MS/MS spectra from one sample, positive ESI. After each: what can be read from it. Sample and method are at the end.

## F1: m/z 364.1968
55.0576[290], 111.0441[842] [C6H7O2+], 129.0542[1752] [C6H9O3+], 171.0996[446], 183.1009[1469] [C10H15O3+ loss of C6H15NO5], 201.1115[10000] [C10H17O4+ loss of C6H13NO4], 215.1260[509], 229.1439[479] [C12H21O4+ loss of C4H9NO4], 257.1736[665] [C14H25O4+ loss of C2H5NO4], 329.1608[1277] [C16H25O7+ loss of H2O + NH3], 329.1957[797], 347.1707[3008] [C16H27O8+ loss of NH3], 347.2073[596], 364.1968[2529] [C16H30NO8+ (precursor)]
What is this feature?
Likely formula C16H26O8 ([M+NH4]+, ion C16H30NO8+). Estimated probability 0.97. Eluted at 0.3 min.
Structure candidates for C16H26O8 [M+NH4]+, most likely first: 6-[4-(5-carboxypentanoyloxy)butoxy]-6-oxohexanoic acid, O=C(O)CCCCC(=O)OCCCCOC(=O)CCCCC(=O)O (45%); 6-[3-(5-carboxypentanoyloxy)butoxy]-6-oxohexanoic acid, CC(CCOC(=O)CCCCC(=O)O)OC(=O)CCCCC(=O)O (21%); CC(COC(=O)CCCCC(=O)O)COC(=O)CCCCC(=O)O (6%); other (28%)

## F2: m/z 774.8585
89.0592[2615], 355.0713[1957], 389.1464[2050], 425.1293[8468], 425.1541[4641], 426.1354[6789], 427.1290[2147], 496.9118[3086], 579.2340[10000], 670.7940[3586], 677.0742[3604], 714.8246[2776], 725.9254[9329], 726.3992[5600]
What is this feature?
Unknown. Eluted at 0.5 min.

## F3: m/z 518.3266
89.0611[201], 104.1067[240] [C5H14NO+], 119.0850[833] [C9H11+], 133.0842[273], 184.0740[1409] [C5H15NO4P+], 239.1490[399], 415.2095[676], 421.3513[4250], 427.2067[277], 438.3778[4089], 469.2574[1925], 500.3080[637], 501.2828[254], 518.3233[10000] [C26H49NO7P+ (precursor)]
Identity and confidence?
[M+H]+ of LPC 18:3, C26H48NO7P (rule-based lipid annotation). Eluted at 1.1 min.

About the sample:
Sample origin: Homo sapiens
Clinical group: Sudden Infant Death Syndrome
Material: postmortem serum
Method: positive mode
Project: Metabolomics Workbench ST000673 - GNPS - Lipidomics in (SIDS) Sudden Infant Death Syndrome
